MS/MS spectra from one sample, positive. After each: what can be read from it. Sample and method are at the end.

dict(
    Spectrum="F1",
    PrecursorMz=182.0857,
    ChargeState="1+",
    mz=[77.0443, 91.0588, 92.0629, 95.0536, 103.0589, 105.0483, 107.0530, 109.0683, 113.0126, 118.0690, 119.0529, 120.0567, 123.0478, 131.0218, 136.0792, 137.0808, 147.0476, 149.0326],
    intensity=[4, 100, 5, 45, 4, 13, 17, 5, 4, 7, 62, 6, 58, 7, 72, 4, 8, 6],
    annotation=["", "C4H11S+ loss of C2H5NO3", "", "", "C5H11S+ loss of CH5NO3", "", "C4H11OS+ loss of C2H5NO2", "", "", "C5H12NS+ loss of CH2O2 + H2O", "C5H11OS+ loss of CH5NO2", "", "C4H11O2S+ loss of C2H5NO", "", "C5H14NOS+ loss of CH2O2", "", "C6H11O2S+ loss of H2O + NH3", ""]
)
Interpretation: Formula C6H15NO3S ([M+H]+), rings plus double bonds: 0. No structure assigned. Retention 24 s.

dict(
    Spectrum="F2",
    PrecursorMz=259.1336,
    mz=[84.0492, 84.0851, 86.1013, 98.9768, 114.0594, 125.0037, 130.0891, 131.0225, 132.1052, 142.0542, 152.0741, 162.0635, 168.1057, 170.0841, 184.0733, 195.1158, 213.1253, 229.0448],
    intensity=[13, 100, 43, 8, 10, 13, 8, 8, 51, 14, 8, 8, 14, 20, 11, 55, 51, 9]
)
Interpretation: No confident match or formula. Retention 34 s.

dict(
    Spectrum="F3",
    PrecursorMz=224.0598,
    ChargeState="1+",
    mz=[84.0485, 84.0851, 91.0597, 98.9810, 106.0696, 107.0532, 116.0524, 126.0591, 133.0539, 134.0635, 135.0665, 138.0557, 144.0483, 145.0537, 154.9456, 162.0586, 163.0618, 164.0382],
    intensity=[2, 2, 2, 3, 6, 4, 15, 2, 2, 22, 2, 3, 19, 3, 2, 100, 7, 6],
    annotation=["", "", "", "", "C4H12NS+ loss of C3H2O5", "C4H11OS+ loss of C3H3NO4", "C5H10NS+ loss of C2H4O5", "", "", "C5H12NOS+ loss of C2H2O4", "", "", "C6H10NOS+ loss of CH4O4", "", "", "C6H12NO2S+ loss of CH2O3", "", "C5H10NO3S+ loss of C2H4O2"]
)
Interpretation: Ion formula probably C7H14NO5S+. Another ion of the same compound would help confirm this. Estimated probability 0.68. Retention 40 s.

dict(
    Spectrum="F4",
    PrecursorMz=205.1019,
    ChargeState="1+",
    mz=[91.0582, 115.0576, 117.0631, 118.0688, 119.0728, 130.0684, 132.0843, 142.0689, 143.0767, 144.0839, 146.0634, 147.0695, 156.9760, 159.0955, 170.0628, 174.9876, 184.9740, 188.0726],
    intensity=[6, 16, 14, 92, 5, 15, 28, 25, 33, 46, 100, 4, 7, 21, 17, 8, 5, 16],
    annotation=["C4H11S+ loss of C4H6N2O2", "C6H11S+ loss of C2H6N2O2", "", "C5H12NS+ loss of C3H5NO2", "", "C6H12NS+ loss of C2H5NO2", "C6H14NS+ loss of C2H3NO2", "C7H12NS+ loss of CH5NO2", "", "C7H14NS+ loss of CH3NO2", "C6H12NOS+ loss of C2H5NO", "", "", "C7H15N2S+ loss of CH2O2", "", "", "", ""]
)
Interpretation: C8H17N2O2S+ fits the precursor and fragments; [M+H]+ of C8H16N2O2S. Structure not assigned. Retention 104 s.

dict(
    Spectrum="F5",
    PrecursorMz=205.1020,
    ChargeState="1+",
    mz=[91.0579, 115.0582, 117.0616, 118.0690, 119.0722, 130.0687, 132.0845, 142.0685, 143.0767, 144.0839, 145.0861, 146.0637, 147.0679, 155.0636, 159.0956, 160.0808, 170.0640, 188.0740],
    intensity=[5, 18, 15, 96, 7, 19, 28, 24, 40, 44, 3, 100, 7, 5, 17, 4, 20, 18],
    annotation=["C4H11S+ loss of C4H6N2O2", "C6H11S+ loss of C2H6N2O2", "", "C5H12NS+ loss of C3H5NO2", "", "C6H12NS+ loss of C2H5NO2", "C6H14NS+ loss of C2H3NO2", "C7H12NS+ loss of CH5NO2", "", "C7H14NS+ loss of CH3NO2", "", "C6H12NOS+ loss of C2H5NO", "", "C7H11N2S+ loss of CH6O2", "C7H15N2S+ loss of CH2O2", "", "C8H12NOS+ loss of H2O + NH3", "C8H14NO2S+ loss of NH3"]
)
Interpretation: Formula only (level 4): C8H16N2O2S, [M+H]+. Retention 106 s.

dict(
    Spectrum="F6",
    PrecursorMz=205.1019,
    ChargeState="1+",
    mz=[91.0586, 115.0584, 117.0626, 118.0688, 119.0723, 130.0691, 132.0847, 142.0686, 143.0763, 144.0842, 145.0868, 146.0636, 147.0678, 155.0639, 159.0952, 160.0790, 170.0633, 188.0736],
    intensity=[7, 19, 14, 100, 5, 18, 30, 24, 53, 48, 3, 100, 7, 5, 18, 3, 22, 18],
    annotation=["C4H11S+ loss of C4H6N2O2", "C6H11S+ loss of C2H6N2O2", "", "C5H12NS+ loss of C3H5NO2", "", "C6H12NS+ loss of C2H5NO2", "C6H14NS+ loss of C2H3NO2", "C7H12NS+ loss of CH5NO2", "", "C7H14NS+ loss of CH3NO2", "", "C6H12NOS+ loss of C2H5NO", "", "C7H11N2S+ loss of CH6O2", "C7H15N2S+ loss of CH2O2", "", "C8H12NOS+ loss of H2O + NH3", "C8H14NO2S+ loss of NH3"]
)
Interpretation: Ion C8H17N2O2S+; neutral C8H16N2O2S, RDBE 2; structure open. Retention 108 s.

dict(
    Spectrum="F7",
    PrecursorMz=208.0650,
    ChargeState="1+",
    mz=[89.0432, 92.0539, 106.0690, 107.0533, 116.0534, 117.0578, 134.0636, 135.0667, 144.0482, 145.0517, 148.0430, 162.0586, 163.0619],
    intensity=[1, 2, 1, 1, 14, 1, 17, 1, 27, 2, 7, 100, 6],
    annotation=["", "", "", "", "C5H10NS+ loss of C2H4O4", "", "C5H12NOS+ loss of C2H2O3", "", "C6H10NOS+ loss of CH2O2 + H2O", "", "C5H10NO2S+ loss of C2H4O2", "C6H12NO2S+ loss of CH2O2", ""]
)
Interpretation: C7H14NO4S+; most likely C7H13NO4S as [M+H]+. No structure assigned. Estimated probability 0.83. Retention 163 s.

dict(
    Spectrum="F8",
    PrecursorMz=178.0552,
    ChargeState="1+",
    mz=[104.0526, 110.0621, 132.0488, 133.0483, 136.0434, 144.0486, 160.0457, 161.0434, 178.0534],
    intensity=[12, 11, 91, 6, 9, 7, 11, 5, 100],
    annotation=["C4H10NS+ loss of C2H2O3", "C6H8NO+ loss of H4O2S", "C5H10NOS+ loss of CH2O2", "", "C4H10NO2S+ loss of C2H2O", "", "", "", "C6H12NO3S+ precursor"]
)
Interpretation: C6H12NO3S+; most likely C6H11NO3S as [M+H]+. No structure assigned. Estimated probability 0.99. Retention 177 s.
Candidates for C6H11NO3S [M+H]+, with the chance of each: N-formyl-l-methionine, CSCCC(NC=O)C(=O)O: 0.17; other: 0.83

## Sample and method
Species: Mus musculus
Acquired on: impact
Run details: latitude and longitude as deposited: 32.84 N, 117.26 W; material: feces; health: Chagas disease (infected); time: day 0 post-infection; treatment: Trypanosoma cruzi infection (CL+Luc); extract: 50% methanol; infection phase: pre; method: LC-MS C18 positive ESI, maXis Impact
Keywords: Chagas, fecal, Trypanosoma cruzi
Accession: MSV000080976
